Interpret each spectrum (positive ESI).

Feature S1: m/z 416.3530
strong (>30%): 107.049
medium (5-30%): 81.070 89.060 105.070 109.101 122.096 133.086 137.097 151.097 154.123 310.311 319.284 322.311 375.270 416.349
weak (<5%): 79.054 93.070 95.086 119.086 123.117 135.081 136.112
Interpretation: Best ion formula, uncertain: C27H46NO2+. Confidence 0.57. RT = 695 s.
Peak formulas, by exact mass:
- 81.070 C6H9+
- 105.070 C8H9+
- 107.049 C7H7O+
- 109.101 C8H13+
- 122.096 C8H12N+
- 137.097 C9H13O+
- 154.123 C9H16NO+
- 310.311 C20H40NO+
- 322.311 C21H40NO+
- 416.349 C27H46NO2+ (precursor)

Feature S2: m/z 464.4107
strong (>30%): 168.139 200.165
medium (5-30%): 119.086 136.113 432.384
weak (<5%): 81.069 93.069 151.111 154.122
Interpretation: The ion is C29H54NO3+. Confidence 0.98. RT = 736 s.
Peak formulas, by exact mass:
- 119.086 C9H11+
- 136.113 C9H14N+
- 168.139 C10H18NO+
- 200.165 C11H22NO2+
- 432.384 C28H50NO2+

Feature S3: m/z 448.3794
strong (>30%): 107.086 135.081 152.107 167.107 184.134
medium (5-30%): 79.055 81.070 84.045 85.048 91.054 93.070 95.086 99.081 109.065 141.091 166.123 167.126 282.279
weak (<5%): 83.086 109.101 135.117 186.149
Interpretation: Best ion formula, uncertain: C28H50NO3+. Confidence 0.90. RT = 710 s.
Peak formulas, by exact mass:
- 79.055 C6H7+
- 81.070 C6H9+
- 84.045 C4H6NO+
- 91.054 C7H7+
- 93.070 C7H9+
- 95.086 C7H11+
- 99.081 C6H11O+
- 107.086 C8H11+
- 109.065 C7H9O+
- 135.081 C9H11O+
- 141.091 C8H13O2+
- 152.107 C9H14NO+
- 166.123 C10H16NO+
- 167.107 C10H15O2+
- 184.134 C10H18NO2+
- 186.149 C10H20NO2+
- 282.279 C18H36NO+

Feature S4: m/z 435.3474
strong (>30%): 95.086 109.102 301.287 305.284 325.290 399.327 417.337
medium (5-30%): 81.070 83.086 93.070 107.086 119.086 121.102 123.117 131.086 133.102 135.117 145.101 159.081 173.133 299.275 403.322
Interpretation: The ion is C27H47O4+. Confidence 1.00. RT = 724 s.
Peak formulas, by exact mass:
- 81.070 C6H9+
- 83.086 C6H11+
- 93.070 C7H9+
- 95.086 C7H11+
- 107.086 C8H11+
- 109.102 C8H13+
- 119.086 C9H11+
- 121.102 C9H13+
- 123.117 C9H15+
- 131.086 C10H11+
- 133.102 C10H13+
- 135.117 C10H15+
- 145.101 C11H13+
- 159.081 C11H11O+
- 173.133 C13H17+
- 299.275 C22H35+
- 305.284 C21H37O+
- 325.290 C24H37+
- 399.327 C27H43O2+
- 403.322 C26H43O3+
- 417.337 C27H45O3+

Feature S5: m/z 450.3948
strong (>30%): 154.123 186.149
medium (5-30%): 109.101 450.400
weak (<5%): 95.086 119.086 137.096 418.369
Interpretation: The ion is C28H52NO3+. Confidence 1.00. RT = 719 s.
Peak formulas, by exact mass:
- 109.101 C8H13+
- 137.096 C9H13O+
- 154.123 C9H16NO+
- 186.149 C10H20NO2+
- 450.400 C28H52NO3+ (precursor)

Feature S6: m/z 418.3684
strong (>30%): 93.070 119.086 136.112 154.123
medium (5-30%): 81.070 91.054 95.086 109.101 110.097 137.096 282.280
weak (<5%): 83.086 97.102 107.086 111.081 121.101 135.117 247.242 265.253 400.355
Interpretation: Best ion formula, uncertain: C27H48NO2+. Confidence 0.60. RT = 728 s.
Peak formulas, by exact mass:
- 81.070 C6H9+
- 83.086 C6H11+
- 91.054 C7H7+
- 93.070 C7H9+
- 95.086 C7H11+
- 109.101 C8H13+
- 110.097 C7H12N+
- 111.081 C7H11O+
- 119.086 C9H11+
- 136.112 C9H14N+
- 137.096 C9H13O+
- 154.123 C9H16NO+
- 282.280 C18H36NO+

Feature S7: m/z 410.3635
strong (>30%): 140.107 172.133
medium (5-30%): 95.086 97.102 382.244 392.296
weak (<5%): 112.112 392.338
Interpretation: Ion C25H48NO3+, likely [M+H]+ of C25H47NO3; structure open. Confidence 0.92. RT = 707 s.
Peak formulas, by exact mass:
- 95.086 C7H11+
- 97.102 C7H13+
- 140.107 C8H14NO+
- 172.133 C9H18NO2+

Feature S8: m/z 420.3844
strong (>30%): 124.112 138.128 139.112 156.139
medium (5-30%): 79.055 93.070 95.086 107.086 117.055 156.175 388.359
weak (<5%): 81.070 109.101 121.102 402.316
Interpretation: The ion is C27H50NO2+. Confidence 0.97. RT = 727 s.
Peak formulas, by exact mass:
- 79.055 C6H7+
- 81.070 C6H9+
- 93.070 C7H9+
- 95.086 C7H11+
- 107.086 C8H11+
- 124.112 C8H14N+
- 138.128 C9H16N+
- 139.112 C9H15O+
- 156.139 C9H18NO+
- 156.175 C10H22N+
- 388.359 C26H46NO+

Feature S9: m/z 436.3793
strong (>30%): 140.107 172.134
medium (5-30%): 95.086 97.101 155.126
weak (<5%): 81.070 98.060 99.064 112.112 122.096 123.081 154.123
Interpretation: Ion C27H50NO3+, likely [M+H]+ of C27H49NO3; structure open. Confidence 0.97. RT = 708 s.
Peak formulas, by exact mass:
- 95.086 C7H11+
- 97.101 C7H13+
- 123.081 C8H11O+
- 140.107 C8H14NO+
- 154.123 C9H16NO+
- 172.134 C9H18NO2+

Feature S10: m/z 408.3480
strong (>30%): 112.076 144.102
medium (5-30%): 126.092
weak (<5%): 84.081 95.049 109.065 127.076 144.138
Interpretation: The ion is C25H46NO3+. Confidence 0.93. RT = 692 s.
Peak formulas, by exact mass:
- 84.081 C5H10N+
- 112.076 C6H10NO+
- 126.092 C7H12NO+
- 144.102 C7H14NO2+

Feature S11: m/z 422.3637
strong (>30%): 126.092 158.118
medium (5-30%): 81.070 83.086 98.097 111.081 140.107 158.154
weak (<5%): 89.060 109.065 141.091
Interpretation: Ion C26H48NO3+, likely [M+H]+ of C26H47NO3; structure open. Confidence 0.78. RT = 701 s.
Peak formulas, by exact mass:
- 81.070 C6H9+
- 83.086 C6H11+
- 98.097 C6H12N+
- 111.081 C7H11O+
- 126.092 C7H12NO+
- 140.107 C8H14NO+
- 158.118 C8H16NO2+
- 158.154 C9H20NO+

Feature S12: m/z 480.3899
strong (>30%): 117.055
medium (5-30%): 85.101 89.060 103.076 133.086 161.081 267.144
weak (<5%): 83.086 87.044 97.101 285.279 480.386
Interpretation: Ion C25H54NO7+, likely [M+NH4]+ of C25H50O7; structure open. Likely class: Carboxylic acids and derivatives. Confidence 0.99. RT = 692 s.
Candidates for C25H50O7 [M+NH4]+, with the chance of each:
- 0.22 CCCCCCCCCCCCCCOCCOCCOCCOCCOCC(=O)OC (in silico)
- 0.78 none of these
Peak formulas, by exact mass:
- 85.101 C6H13+
- 103.076 C5H11O2+
- 117.055 C5H9O3+
- 161.081 C7H13O4+
- 267.144 C11H23O7+
- 480.386 C25H54NO7+ (precursor)

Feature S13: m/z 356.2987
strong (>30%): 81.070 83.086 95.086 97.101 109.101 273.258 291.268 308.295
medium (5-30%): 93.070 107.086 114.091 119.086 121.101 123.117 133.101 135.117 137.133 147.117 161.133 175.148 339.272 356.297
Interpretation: C21H42NOS+ fits the precursor and fragments; [M+H]+ of C21H41NOS. Structure not assigned. RT = 684 s.
Peak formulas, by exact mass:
- 81.070 C6H9+
- 83.086 C6H11+
- 93.070 C7H9+
- 95.086 C7H11+
- 97.101 C7H13+
- 107.086 C8H11+
- 109.101 C8H13+
- 114.091 C6H12NO+
- 119.086 C9H11+
- 121.101 C9H13+
- 123.117 C9H15+
- 133.101 C10H13+
- 135.117 C10H15+
- 137.133 C10H17+
- 147.117 C11H15+
- 161.133 C12H17+
- 175.148 C13H19+
- 273.258 C20H33+
- 291.268 C20H35O+
- 308.295 C20H38NO+
- 339.272 C21H39OS+
- 356.297 C21H42NOS+ (precursor)

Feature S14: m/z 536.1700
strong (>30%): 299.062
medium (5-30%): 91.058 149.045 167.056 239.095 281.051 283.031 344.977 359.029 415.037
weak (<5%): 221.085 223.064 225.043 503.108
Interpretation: No annotation. RT = 725 s

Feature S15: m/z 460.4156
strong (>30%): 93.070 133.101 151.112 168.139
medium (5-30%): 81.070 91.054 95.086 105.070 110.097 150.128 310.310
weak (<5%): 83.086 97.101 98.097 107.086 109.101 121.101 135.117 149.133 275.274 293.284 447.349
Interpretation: The ion is C30H54NO2+. Confidence 0.97. RT = 738 s.
Peak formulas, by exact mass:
- 81.070 C6H9+
- 91.054 C7H7+
- 93.070 C7H9+
- 95.086 C7H11+
- 105.070 C8H9+
- 110.097 C7H12N+
- 133.101 C10H13+
- 150.128 C10H16N+
- 151.112 C10H15O+
- 168.139 C10H18NO+
- 293.284 C20H37O+
- 310.310 C20H40NO+

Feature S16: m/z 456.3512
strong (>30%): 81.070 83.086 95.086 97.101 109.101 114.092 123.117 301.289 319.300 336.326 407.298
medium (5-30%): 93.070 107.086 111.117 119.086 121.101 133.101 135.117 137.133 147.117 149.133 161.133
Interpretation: Best ion formula, uncertain: C26H50NO3S+. Confidence 0.52. RT = 689 s.
Peak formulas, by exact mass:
- 81.070 C6H9+
- 83.086 C6H11+
- 93.070 C7H9+
- 95.086 C7H11+
- 97.101 C7H13+
- 107.086 C8H11+
- 109.101 C8H13+
- 111.117 C8H15+
- 114.092 C6H12NO+
- 119.086 C9H11+
- 121.101 C9H13+
- 123.117 C9H15+
- 133.101 C10H13+
- 135.117 C10H15+
- 137.133 C10H17+
- 147.117 C11H15+
- 149.133 C11H17+
- 161.133 C12H17+
- 301.289 C22H37+
- 319.300 C22H39O+
- 336.326 C22H42NO+
- 407.298 C25H43O2S+

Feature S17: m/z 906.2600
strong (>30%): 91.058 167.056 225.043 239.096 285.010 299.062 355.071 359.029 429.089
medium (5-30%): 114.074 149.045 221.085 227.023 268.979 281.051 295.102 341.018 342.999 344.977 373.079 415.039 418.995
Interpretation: No confident match or formula. RT = 725 s

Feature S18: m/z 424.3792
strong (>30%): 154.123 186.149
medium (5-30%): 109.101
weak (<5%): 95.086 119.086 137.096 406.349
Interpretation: Ion C26H50NO3+, likely [M+H]+ of C26H49NO3; structure open. Confidence 0.99. RT = 718 s.
Peak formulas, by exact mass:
- 109.101 C8H13+
- 154.123 C9H16NO+
- 186.149 C10H20NO2+

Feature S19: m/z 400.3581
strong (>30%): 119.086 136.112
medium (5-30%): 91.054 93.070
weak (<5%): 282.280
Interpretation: The ion is C27H46NO+. Confidence 1.00. RT = 729 s.
Peak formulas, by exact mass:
- 91.054 C7H7+
- 93.070 C7H9+
- 119.086 C9H11+
- 136.112 C9H14N+

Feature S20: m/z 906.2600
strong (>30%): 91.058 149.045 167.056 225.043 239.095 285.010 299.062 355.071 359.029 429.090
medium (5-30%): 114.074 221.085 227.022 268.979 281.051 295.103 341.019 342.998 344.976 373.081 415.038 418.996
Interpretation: Not annotated. RT = 702 s

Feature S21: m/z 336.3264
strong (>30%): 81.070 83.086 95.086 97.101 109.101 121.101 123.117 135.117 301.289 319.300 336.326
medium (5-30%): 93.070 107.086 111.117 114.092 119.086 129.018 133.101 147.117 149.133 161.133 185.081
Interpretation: The ion is C22H42NO+. Confidence 0.99. RT = 713 s.
Peak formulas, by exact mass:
- 81.070 C6H9+
- 83.086 C6H11+
- 93.070 C7H9+
- 95.086 C7H11+
- 97.101 C7H13+
- 107.086 C8H11+
- 109.101 C8H13+
- 111.117 C8H15+
- 114.092 C6H12NO+
- 119.086 C9H11+
- 121.101 C9H13+
- 123.117 C9H15+
- 133.101 C10H13+
- 135.117 C10H15+
- 147.117 C11H15+
- 149.133 C11H17+
- 161.133 C12H17+
- 301.289 C22H37+
- 319.300 C22H39O+
- 336.326 C22H42NO+ (precursor)

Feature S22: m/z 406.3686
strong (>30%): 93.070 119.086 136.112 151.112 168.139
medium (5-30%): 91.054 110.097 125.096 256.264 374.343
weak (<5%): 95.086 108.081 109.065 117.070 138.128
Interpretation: The ion is C26H48NO2+. Confidence 0.98. RT = 727 s.
Peak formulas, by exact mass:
- 91.054 C7H7+
- 93.070 C7H9+
- 95.086 C7H11+
- 110.097 C7H12N+
- 119.086 C9H11+
- 125.096 C8H13O+
- 136.112 C9H14N+
- 151.112 C10H15O+
- 168.139 C10H18NO+
- 256.264 C16H34NO+
- 374.343 C25H44NO+

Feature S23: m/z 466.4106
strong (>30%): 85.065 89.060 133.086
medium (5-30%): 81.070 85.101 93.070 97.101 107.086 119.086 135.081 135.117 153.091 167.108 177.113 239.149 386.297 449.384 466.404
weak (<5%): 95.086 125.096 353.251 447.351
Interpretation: Ion C25H56NO6+, likely [M+NH4]+ of C25H52O6; structure open. Confidence 0.90. RT = 697 s.
Candidates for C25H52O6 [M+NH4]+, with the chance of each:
- 0.53 CCCCCCCCCCCCCCCOCCOCCOCCOCCOCCO
- 0.47 none of these
Peak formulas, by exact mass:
- 81.070 C6H9+
- 85.065 C5H9O+
- 85.101 C6H13+
- 93.070 C7H9+
- 95.086 C7H11+
- 97.101 C7H13+
- 107.086 C8H11+
- 119.086 C9H11+
- 125.096 C8H13O+
- 135.081 C9H11O+
- 135.117 C10H15+
- 153.091 C9H13O2+
- 167.108 C10H15O2+
- 239.149 C10H23O6+
- 449.384 C25H53O6+

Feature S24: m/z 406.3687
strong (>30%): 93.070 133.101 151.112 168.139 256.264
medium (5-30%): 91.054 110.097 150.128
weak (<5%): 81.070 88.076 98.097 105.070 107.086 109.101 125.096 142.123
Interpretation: The ion is C26H48NO2+. Confidence 0.96. RT = 701 s.
Peak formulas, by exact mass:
- 81.070 C6H9+
- 91.054 C7H7+
- 93.070 C7H9+
- 98.097 C6H12N+
- 105.070 C8H9+
- 110.097 C7H12N+
- 133.101 C10H13+
- 150.128 C10H16N+
- 151.112 C10H15O+
- 168.139 C10H18NO+
- 256.264 C16H34NO+

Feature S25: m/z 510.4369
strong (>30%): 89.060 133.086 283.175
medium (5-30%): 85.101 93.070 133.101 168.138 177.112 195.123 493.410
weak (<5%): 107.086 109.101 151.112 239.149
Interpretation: Ion C27H60NO7+, likely [M+NH4]+ of C27H56O7; structure open. Likely class: Organooxygen compounds. Confidence 0.95. RT = 690 s.
Candidates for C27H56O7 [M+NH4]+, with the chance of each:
- 0.50 CCCCCCCCCCCCCCCOCCOCCOCCOCCOCCOCCO
- 0.50 none of these
Peak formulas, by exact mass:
- 85.101 C6H13+
- 93.070 C7H9+
- 109.101 C8H13+
- 133.101 C10H13+
- 151.112 C10H15O+
- 168.138 C10H18NO+
- 195.123 C8H19O5+
- 283.175 C12H27O7+
- 493.410 C27H57O7+

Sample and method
Source given for the study: environmental samples
Mass spectrometer: Q Exactive
Study design: Untargeted LC-MS/MS of solid-phase extracted dissolved organic matter from coral reef waters around Moorea. Samples include reef and mesocosm incubation waters with corals and algae, plus process blanks.
Setting: coral reef, Moorea
Extract: solid-phase extraction (PPL)
Material: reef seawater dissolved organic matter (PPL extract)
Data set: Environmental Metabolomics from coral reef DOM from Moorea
